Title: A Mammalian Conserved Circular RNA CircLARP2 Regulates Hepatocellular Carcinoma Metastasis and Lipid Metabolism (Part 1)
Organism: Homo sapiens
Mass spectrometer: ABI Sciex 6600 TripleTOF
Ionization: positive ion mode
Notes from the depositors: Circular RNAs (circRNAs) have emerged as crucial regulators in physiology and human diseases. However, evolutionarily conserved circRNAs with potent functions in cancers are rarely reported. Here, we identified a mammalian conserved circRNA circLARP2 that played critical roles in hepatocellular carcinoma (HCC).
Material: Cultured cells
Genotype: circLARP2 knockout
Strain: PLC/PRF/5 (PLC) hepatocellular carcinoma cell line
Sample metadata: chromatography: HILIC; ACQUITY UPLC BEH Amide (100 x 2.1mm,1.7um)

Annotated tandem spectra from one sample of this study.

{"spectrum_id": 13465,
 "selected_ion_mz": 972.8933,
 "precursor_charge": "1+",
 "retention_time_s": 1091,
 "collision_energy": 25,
 "ms2": [[81.0702, 15, "C6H9+"], [83.0859, 13, "C6H11+"], [95.0857, 17, "C7H11+"], [97.1014, 13, "C7H13+"], [109.1012, 11, "C8H13+"], [589.5176, 30, "C38H69O4+"], [603.5328, 24], [617.5489, 20, "C40H73O4+"], [631.5648, 14, "C41H75O4+"], [645.5806, 22, "C42H77O4+"], [659.5955, 24], [673.6115, 100, "C44H81O4+"], [687.6275, 24, "C45H83O4+"], [701.6441, 11, "C46H85O4+"]]}
[M+NH4]+ of TG 59:3, C62H114O6 (rule-based lipid annotation).

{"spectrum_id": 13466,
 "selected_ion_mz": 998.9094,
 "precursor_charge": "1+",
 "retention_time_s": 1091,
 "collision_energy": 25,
 "ms2": [[81.0703, 19, "C6H9+"], [83.0860, 14, "C6H11+"], [95.0858, 25, "C7H11+"], [109.1013, 15, "C8H13+"], [121.1010, 13, "C9H13+"], [589.5167, 18], [603.5329, 23], [617.5487, 34, "C40H73O4+"], [645.5798, 18], [659.5945, 16], [671.5962, 20, "C44H79O4+"], [685.6120, 35, "C45H81O4+"], [699.6270, 100, "C46H83O4+"], [713.6428, 16, "C47H85O4+"]]}
triacylglycerol; TG 61:4; C64H116O6; [M+NH4]+.

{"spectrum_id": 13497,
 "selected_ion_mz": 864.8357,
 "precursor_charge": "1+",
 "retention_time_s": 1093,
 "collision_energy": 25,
 "ms2": [[83.0859, 6, "C6H11+"], [85.1015, 34, "C6H13+"], [95.0856, 4, "C7H11+"], [97.1012, 6, "C7H13+"], [99.1170, 7, "C7H15+"], [111.1167, 3], [113.1323, 6, "C8H17+"], [127.1477, 4], [537.5236, 13, "C35H69O3+"], [563.5358, 8], [565.5540, 43, "C37H73O3+"], [577.5168, 22], [591.5696, 100, "C39H75O3+"], [605.5475, 7]]}
Ion C55H110NO5+, likely [M+NH4]+ of C55H106O5; structure open. Class: Glycerolipids. Estimated probability 0.99.

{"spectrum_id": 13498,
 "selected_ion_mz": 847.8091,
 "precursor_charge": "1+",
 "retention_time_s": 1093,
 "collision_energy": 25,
 "ms2": [[83.0859, 14, "C6H11+"], [85.1015, 69, "C6H13+"], [95.0858, 11, "C7H11+"], [97.1014, 16, "C7H13+"], [99.1171, 14, "C7H15+"], [109.1013, 7, "C8H13+"], [111.1170, 10, "C8H15+"], [113.1324, 8, "C8H17+"], [537.5243, 13, "C35H69O3+"], [563.5385, 10, "C37H71O3+"], [565.5541, 43, "C37H73O3+"], [577.5181, 26, "C37H69O4+"], [591.5701, 100, "C39H75O3+"], [605.5483, 9]]}
Best ion formula, uncertain: C55H107O5+.

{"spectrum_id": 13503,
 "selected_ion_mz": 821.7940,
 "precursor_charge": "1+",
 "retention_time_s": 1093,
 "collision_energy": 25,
 "ms2": [[81.0704, 3], [83.0859, 4], [85.1015, 50, "C6H13+"], [95.0859, 5, "C7H11+"], [97.1015, 4], [99.1171, 10, "C7H15+"], [109.1014, 3], [113.1325, 5, "C8H17+"], [127.1482, 3], [239.2367, 5, "C16H31O+"], [537.5229, 14, "C35H69O3+"], [551.5021, 19, "C35H67O4+"], [565.5544, 100, "C37H73O3+"], [579.5331, 9]]}
Best ion formula, uncertain: C53H105O5+.

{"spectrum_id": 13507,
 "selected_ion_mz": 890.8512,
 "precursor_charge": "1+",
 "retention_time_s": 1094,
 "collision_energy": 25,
 "ms2": [[83.0860, 21, "C6H11+"], [85.1015, 42, "C6H13+"], [95.0857, 12, "C7H11+"], [97.1014, 26, "C7H13+"], [99.1171, 11, "C7H15+"], [109.1012, 8, "C8H13+"], [111.1171, 13, "C8H15+"], [537.5232, 19, "C35H69O3+"], [563.5386, 39, "C37H71O3+"], [591.5699, 100, "C39H75O3+"], [603.5331, 19], [605.5487, 13, "C39H73O4+"], [617.5854, 65, "C41H77O3+"], [631.5652, 16]]}
Best ion formula, uncertain: C57H112NO5+.

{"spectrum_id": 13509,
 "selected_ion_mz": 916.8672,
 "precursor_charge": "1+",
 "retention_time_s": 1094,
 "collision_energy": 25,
 "ms2": [[81.0704, 7, "C6H9+"], [83.0860, 13, "C6H11+"], [85.1015, 37, "C6H13+"], [95.0857, 8, "C7H11+"], [97.1013, 17, "C7H13+"], [99.1171, 9, "C7H15+"], [111.1169, 9, "C8H15+"], [563.5388, 100, "C37H71O3+"], [589.5544, 6, "C39H73O3+"], [591.5696, 8, "C39H75O3+"], [617.5859, 68, "C41H77O3+"], [631.5648, 7, "C41H75O4+"], [643.6010, 17, "C43H79O3+"], [657.5803, 25]]}
Ion C59H114NO5+, likely [M+NH4]+ of C59H110O5; structure open. Estimated probability 0.94.

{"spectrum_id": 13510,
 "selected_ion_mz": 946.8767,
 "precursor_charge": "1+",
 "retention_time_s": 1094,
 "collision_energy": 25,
 "ms2": [[95.0858, 21, "C7H11+"], [563.5019, 18, "C36H67O4+"], [577.5174, 17], [591.5330, 22], [605.5486, 18], [617.5485, 18], [619.5640, 31], [631.5656, 16, "C41H75O4+"], [633.5796, 27], [645.5809, 26, "C42H77O4+"], [647.5959, 100, "C42H79O4+"], [661.6119, 24, "C43H81O4+"], [673.6116, 37, "C44H81O4+"], [675.6263, 18]]}
triacylglycerol; TG 57:2; C60H112O6; [M+NH4]+.

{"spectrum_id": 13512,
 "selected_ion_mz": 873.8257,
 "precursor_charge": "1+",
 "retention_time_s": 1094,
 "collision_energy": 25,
 "ms2": [[81.0703, 19, "C6H9+"], [83.0859, 46, "C6H11+"], [85.1015, 93, "C6H13+"], [95.0858, 28, "C7H11+"], [97.1014, 60, "C7H13+"], [99.1170, 17, "C7H15+"], [109.1014, 17, "C8H13+"], [111.1169, 32, "C8H15+"], [537.5228, 22, "C35H69O3+"], [563.5396, 45, "C37H71O3+"], [591.5700, 100, "C39H75O3+"], [603.5339, 18, "C39H71O4+"], [605.5479, 17], [617.5849, 67]]}
Best ion formula, uncertain: C57H109O5+.

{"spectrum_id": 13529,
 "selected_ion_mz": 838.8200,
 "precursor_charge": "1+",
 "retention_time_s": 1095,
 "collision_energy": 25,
 "ms2": [[81.0701, 2], [83.0859, 2], [85.1015, 25, "C6H13+"], [95.0858, 3], [97.1012, 2], [99.1171, 7, "C7H15+"], [113.1327, 3], [127.1482, 2], [155.1794, 2], [239.2366, 3], [537.5233, 13, "C35H69O3+"], [551.5023, 17], [565.5544, 100, "C37H73O3+"], [579.5328, 7]]}
Ion C53H108NO5+, likely [M+NH4]+ of C53H104O5; structure open. Class: Glycerolipids. Estimated probability 0.99.

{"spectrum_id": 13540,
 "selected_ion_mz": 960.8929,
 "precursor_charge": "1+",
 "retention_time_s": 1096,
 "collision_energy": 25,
 "ms2": [[81.0703, 14, "C6H9+"], [83.0859, 13, "C6H11+"], [95.0858, 20, "C7H11+"], [97.1014, 14, "C7H13+"], [109.1013, 14, "C8H13+"], [265.2521, 10, "C18H33O+"], [349.3462, 10, "C24H45O+"], [549.4865, 9, "C35H65O4+"], [577.5177, 92, "C37H69O4+"], [605.5490, 19, "C39H73O4+"], [633.5803, 20, "C41H77O4+"], [659.5958, 14, "C43H79O4+"], [661.6114, 100, "C43H81O4+"], [687.6275, 78, "C45H83O4+"]]}
Lipid: TG 58:2 (C61H114O6, [M+NH4]+).

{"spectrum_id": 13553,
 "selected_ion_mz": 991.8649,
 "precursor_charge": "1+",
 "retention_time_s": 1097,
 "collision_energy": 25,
 "ms2": [[81.0702, 1, "C6H9+"], [83.0858, 1, "C6H11+"], [95.0858, 1, "C7H11+"], [97.1014, 1, "C7H13+"], [109.1013, 1, "C8H13+"], [265.2526, 1, "C18H33O+"], [603.5330, 2, "C37H72NaO4+"], [625.5154, 5, "C39H70NaO4+"], [653.5475, 1, "C41H74NaO4+"], [681.5782, 1, "C43H78NaO4+"], [687.6276, 4], [709.6091, 8, "C45H82NaO4+"], [991.8632, 100, "C63H116NaO6+ (precursor)"]]}
Best ion formula, uncertain: C63H116NaO6+.

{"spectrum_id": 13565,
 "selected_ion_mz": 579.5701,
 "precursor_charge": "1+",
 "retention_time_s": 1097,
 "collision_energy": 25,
 "ms2": [[81.0703, 31, "C6H9+"], [83.0860, 30, "C6H11+"], [85.1015, 100, "C6H13+"], [95.0858, 48, "C7H11+"], [97.1015, 32, "C7H13+"], [99.1170, 17, "C7H15+"], [109.1014, 32, "C8H13+"], [111.1169, 15, "C8H15+"], [113.1323, 10, "C8H17+"], [123.1168, 17, "C9H15+"], [125.1323, 6, "C9H17+"], [137.1324, 10, "C10H17+"], [239.2366, 20, "C16H31O+"], [267.2673, 11]]}
The ion is best explained as C38H75O3+.

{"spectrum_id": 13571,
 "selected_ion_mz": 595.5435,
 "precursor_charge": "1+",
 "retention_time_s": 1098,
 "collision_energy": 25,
 "ms2": [[81.0703, 13, "C6H9+"], [95.0858, 18, "C7H11+"], [109.1013, 16, "C8H13+"], [135.1166, 17, "C10H15+"], [147.1166, 12, "C11H15+"], [149.1324, 16, "C11H17+"], [161.1322, 20, "C12H17+"], [163.1479, 12, "C12H19+"], [175.1480, 15, "C13H19+"], [201.1636, 14, "C15H21+"], [215.1791, 14, "C16H23+"], [257.2257, 14, "C19H29+"], [367.3353, 22, "C27H43+"], [595.5427, 100, "C41H71O2+ (precursor)"]]}
Formula only (level 4): ion C41H71O2+; adduct uncertain.

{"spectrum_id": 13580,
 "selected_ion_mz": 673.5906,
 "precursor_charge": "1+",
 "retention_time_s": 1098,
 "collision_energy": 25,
 "ms2": [[81.0703, 9, "C6H9+"], [83.0859, 5, "C6H11+"], [95.0858, 11, "C7H11+"], [97.1014, 6, "C7H13+"], [107.0857, 3, "C8H11+"], [109.1013, 9, "C8H13+"], [111.1170, 4, "C8H15+"], [121.1011, 5, "C9H13+"], [123.1168, 5, "C9H15+"], [135.1166, 6, "C10H15+"], [147.1165, 4, "C11H15+"], [149.1323, 5, "C11H17+"], [161.1323, 4, "C12H17+"], [673.5942, 100, "C47H77O2+ (precursor)"]]}
Level 4: C47H76O2 | [M+H]+.

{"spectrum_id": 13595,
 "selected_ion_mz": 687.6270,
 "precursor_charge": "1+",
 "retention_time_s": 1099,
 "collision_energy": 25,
 "ms2": [[81.0703, 11, "C6H9+"], [83.0859, 11, "C6H11+"], [95.0858, 13, "C7H11+"], [97.1014, 10, "C7H13+"], [109.1013, 9, "C8H13+"], [111.1169, 5, "C8H15+"], [121.1011, 6, "C9H13+"], [123.1168, 5, "C9H15+"], [135.1166, 6, "C10H15+"], [149.1323, 3, "C11H17+"], [247.2417, 2, "C18H31+"], [265.2519, 5, "C18H33O+"], [349.3456, 7, "C24H45O+"], [687.6269, 100, "C45H83O4+ (precursor)"]]}
Ion formula C45H83O4+; adduct and structure open. Class: Glycerolipids. Estimated probability 0.99.

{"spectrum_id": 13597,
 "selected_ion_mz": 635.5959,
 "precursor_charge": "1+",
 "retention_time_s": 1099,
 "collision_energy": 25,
 "ms2": [[81.0703, 9, "C6H9+"], [83.0859, 8, "C6H11+"], [85.1015, 11, "C6H13+"], [95.0858, 15, "C7H11+"], [97.1014, 8, "C7H13+"], [99.1170, 1, "C7H15+"], [109.1013, 10, "C8H13+"], [111.1169, 5, "C8H15+"], [123.1168, 6, "C9H15+"], [125.1325, 2, "C9H17+"], [137.1324, 3, "C10H17+"], [211.2049, 2, "C14H27O+"], [239.2364, 3, "C16H31O+"], [635.5951, 100, "C41H79O4+ (precursor)"]]}
Ion formula C41H79O4+; adduct and structure open. Class: Glycerolipids. Estimated probability 0.96.

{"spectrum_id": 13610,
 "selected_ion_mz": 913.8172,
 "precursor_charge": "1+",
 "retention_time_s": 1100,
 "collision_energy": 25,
 "ms2": [[85.1015, 1, "C6H13+"], [95.0858, 1, "C7H11+"], [523.4723, 1, "C33H63O4+"], [545.4512, 2], [551.5013, 1, "C33H68NaO4+"], [573.4827, 2], [579.5333, 2], [601.5145, 2], [607.5648, 4], [629.5458, 5], [635.5953, 4, "C39H80NaO4+"], [657.5778, 5, "C41H78NaO4+"], [685.6102, 1, "C43H82NaO4+"], [913.8160, 100, "C57H110NaO6+ (precursor)"]]}
Ion C57H110NaO6+, likely [M+Na]+ of C57H110O6; structure open. Class: Glycerolipids. Estimated probability 0.97.

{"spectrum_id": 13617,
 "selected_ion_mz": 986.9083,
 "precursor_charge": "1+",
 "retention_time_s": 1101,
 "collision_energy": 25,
 "ms2": [[81.0703, 10, "C6H9+"], [83.0858, 9, "C6H11+"], [95.0858, 14, "C7H11+"], [97.1015, 8, "C7H13+"], [109.1014, 8, "C8H13+"], [265.2518, 9, "C18H33O+"], [575.5022, 7, "C37H67O4+"], [601.5175, 8, "C39H69O4+"], [603.5337, 49, "C39H71O4+"], [631.5650, 11, "C41H75O4+"], [659.5960, 13, "C43H79O4+"], [687.6275, 100, "C45H83O4+"], [689.6419, 11], [713.6440, 6, "C47H85O4+"]]}
[M+NH4]+ of TG 60:3, C63H116O6 (rule-based lipid annotation).

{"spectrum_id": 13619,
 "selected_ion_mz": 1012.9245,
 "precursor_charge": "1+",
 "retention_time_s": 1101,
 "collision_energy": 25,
 "ms2": [[81.0703, 25, "C6H9+"], [83.0859, 18, "C6H11+"], [95.0858, 31, "C7H11+"], [109.1014, 20, "C8H13+"], [601.5180, 21, "C39H69O4+"], [603.5331, 31, "C39H71O4+"], [629.5490, 34, "C41H73O4+"], [631.5643, 20, "C41H75O4+"], [657.5798, 19], [659.5966, 25, "C43H79O4+"], [685.6112, 24, "C45H81O4+"], [687.6278, 57, "C45H83O4+"], [713.6429, 100, "C47H85O4+"], [715.6580, 28, "C47H87O4+"]]}
[M+NH4]+ of TG 62:4, C65H118O6 (rule-based lipid annotation).

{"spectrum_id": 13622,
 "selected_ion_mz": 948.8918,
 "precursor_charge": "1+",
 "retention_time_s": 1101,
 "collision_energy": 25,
 "ms2": [[81.0703, 17, "C6H9+"], [83.0859, 18, "C6H11+"], [95.0858, 27, "C7H11+"], [97.1014, 18, "C7H13+"], [109.1012, 21, "C8H13+"], [565.5175, 63, "C36H69O4+"], [577.5172, 22], [591.5339, 20, "C38H71O4+"], [633.5809, 20, "C41H77O4+"], [647.5961, 27, "C42H79O4+"], [649.6113, 58, "C42H81O4+"], [661.6116, 71, "C43H81O4+"], [675.6271, 100, "C44H83O4+"], [689.6423, 17]]}
triacylglycerol; TG 57:1; C60H114O6; [M+NH4]+. Sum composition; the individual chains are not resolved.

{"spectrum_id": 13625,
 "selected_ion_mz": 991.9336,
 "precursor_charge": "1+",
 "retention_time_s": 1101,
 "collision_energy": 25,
 "ms2": [[81.0703, 11, "C6H9+"], [83.0858, 9, "C6H11+"], [95.0858, 15, "C7H11+"], [97.1014, 10, "C7H13+"], [109.1012, 10, "C8H13+"], [265.2518, 9, "C18H33O+"], [603.5322, 25, "C34H71N2O6+"], [623.4996, 13], [625.5149, 55, "C36H69N2O6+"], [653.5477, 12, "C38H73N2O6+"], [681.5757, 14], [687.6271, 47, "C40H83N2O6+"], [709.6088, 100, "C42H81N2O6+"], [711.6258, 9, "C42H83N2O6+"]]}
Ion formula C62H123N2O6+; adduct and structure open. Another ion of the same compound would help confirm this. Estimated probability 0.94.

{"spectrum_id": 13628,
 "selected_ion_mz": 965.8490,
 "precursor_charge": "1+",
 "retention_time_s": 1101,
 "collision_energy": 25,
 "ms2": [[95.0857, 1, "C7H11+"], [109.1012, 1, "C8H13+"], [575.5010, 1, "C35H68NaO4+"], [577.5172, 1, "C35H70NaO4+"], [597.4828, 2], [599.4998, 2, "C37H68NaO4+"], [625.5157, 1, "C39H70NaO4+"], [655.5624, 1, "C41H76NaO4+"], [661.6120, 3], [683.5936, 4, "C43H80NaO4+"], [687.6277, 1], [709.6089, 2, "C45H82NaO4+"], [711.6282, 1], [965.8477, 100, "C61H114NaO6+ (precursor)"]]}
Best ion formula, uncertain: C61H114NaO6+.

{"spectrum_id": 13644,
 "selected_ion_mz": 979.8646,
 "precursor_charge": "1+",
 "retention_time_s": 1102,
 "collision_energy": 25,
 "ms2": [[81.0703, 1, "C6H9+"], [95.0859, 1, "C7H11+"], [97.1015, 1, "C7H13+"], [577.5184, 1], [591.5331, 1], [599.4995, 2, "C37H68NaO4+"], [613.5153, 2, "C38H70NaO4+"], [675.6268, 2], [683.5919, 1], [697.6093, 3, "C44H82NaO4+"], [701.6452, 1, "C46H85O4+"], [709.6093, 1, "C45H82NaO4+"], [723.6246, 2, "C46H84NaO4+"], [979.8627, 100, "C62H116NaO6+ (precursor)"]]}
Ion C62H116NaO6+, likely [M+Na]+ of C62H116O6; structure open. Class: Glycerolipids. Estimated probability 0.97.

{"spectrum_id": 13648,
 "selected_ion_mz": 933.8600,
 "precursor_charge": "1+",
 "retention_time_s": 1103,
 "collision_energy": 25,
 "ms2": [[81.0703, 20], [83.0859, 18], [95.0858, 30, "C7H11+"], [577.5172, 26, "C32H69N2O6+"], [578.5217, 29], [604.5369, 26], [605.5485, 35, "C34H73N2O6+"], [606.5515, 51], [631.5657, 21, "C41H75O4+"], [632.5679, 44], [633.5798, 54, "C36H77N2O6+"], [634.5833, 100], [660.5989, 44], [661.6118, 23, "C43H81O4+"]]}
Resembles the [M+NH4]+ spectrum of TG 56:2 (m/z 932.8641); the precursor differs by +N -CH. Ion C58H113N2O6+, neutral C58H109NO6. The scaffold is a hypothesis.

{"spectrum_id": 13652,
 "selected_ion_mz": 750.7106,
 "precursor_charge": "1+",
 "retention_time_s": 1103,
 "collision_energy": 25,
 "ms2": [[95.0859, 5, "C7H11+"], [109.1015, 5, "C8H13+"], [135.1166, 8, "C10H15+"], [147.1166, 12, "C11H15+"], [149.1326, 6, "C11H17+"], [161.1322, 14, "C12H17+"], [175.1479, 7, "C13H19+"], [189.1638, 5, "C14H21+"], [203.1791, 4, "C15H23+"], [215.1793, 4, "C16H23+"], [233.2259, 4, "C17H29+"], [243.2099, 7, "C18H27+"], [287.2728, 4, "C21H35+"], [369.3509, 100, "C27H45+"]]}
Fragments are those of a cholesteryl ester. Mass fits CE 24:2, C51H88O2, as [M+NH4]+.

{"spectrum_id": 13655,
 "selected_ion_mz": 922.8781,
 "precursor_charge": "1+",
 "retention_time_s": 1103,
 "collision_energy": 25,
 "ms2": [[81.0703, 15, "C6H9+"], [95.0858, 22, "C7H11+"], [97.1014, 15, "C7H13+"], [109.1013, 15, "C8H13+"], [537.4866, 38, "C34H65O4+"], [551.5021, 23, "C35H67O4+"], [565.5181, 25, "C36H69O4+"], [593.5485, 26], [607.5640, 17], [621.5808, 33, "C40H77O4+"], [635.5956, 38, "C41H79O4+"], [649.6116, 100, "C42H81O4+"], [663.6269, 29, "C43H83O4+"], [677.6434, 21, "C44H85O4+"]]}
[M+NH4]+ of TG 55:0, C58H112O6 (rule-based lipid annotation).

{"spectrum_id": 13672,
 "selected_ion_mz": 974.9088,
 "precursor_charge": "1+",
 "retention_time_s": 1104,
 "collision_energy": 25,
 "ms2": [[81.0703, 12, "C6H9+"], [83.0859, 10, "C6H11+"], [95.0857, 15, "C7H11+"], [97.1014, 11, "C7H13+"], [109.1013, 10, "C8H13+"], [577.5176, 31, "C37H69O4+"], [589.5175, 19, "C38H69O4+"], [591.5329, 23], [603.5337, 19, "C39H71O4+"], [661.6110, 14], [675.6269, 100, "C44H83O4+"], [687.6246, 11], [689.6426, 20, "C45H85O4+"], [701.6429, 36, "C46H85O4+"]]}
triacylglycerol; TG 59:2; C62H116O6; [M+NH4]+.

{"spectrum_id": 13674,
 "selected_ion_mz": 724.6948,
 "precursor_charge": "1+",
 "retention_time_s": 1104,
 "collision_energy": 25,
 "ms2": [[95.0858, 4], [109.1014, 5, "C8H13+"], [135.1166, 9, "C10H15+"], [147.1165, 13, "C11H15+"], [149.1324, 5, "C11H17+"], [161.1322, 13, "C12H17+"], [175.1478, 6, "C13H19+"], [189.1630, 4, "C14H21+"], [203.1785, 4], [215.1783, 4], [233.2260, 4], [243.2102, 6, "C18H27+"], [259.2416, 4], [369.3507, 100, "C27H45+"]]}
CE 22:1, C49H86O2, [M+NH4]+; cholesteryl ester by its class-specific fragments.

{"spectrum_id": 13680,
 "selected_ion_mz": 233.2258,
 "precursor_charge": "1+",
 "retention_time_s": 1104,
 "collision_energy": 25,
 "ms2": [[81.0703, 9, "C6H9+"], [83.0859, 4, "C6H11+"], [93.0702, 5, "C7H9+"], [95.0858, 13, "C7H11+"], [107.0857, 14, "C8H11+"], [109.1013, 7, "C8H13+"], [121.1012, 17, "C9H13+"], [123.1168, 5, "C9H15+"], [135.1167, 11, "C10H15+"], [137.1324, 3, "C10H17+"], [149.1322, 20, "C11H17+"], [163.1478, 10, "C12H19+"], [177.1635, 12, "C13H21+"], [233.2259, 100, "C17H29+ (precursor)"]]}
Ion formula C17H29+; adduct and structure open. Estimated probability 1.00.
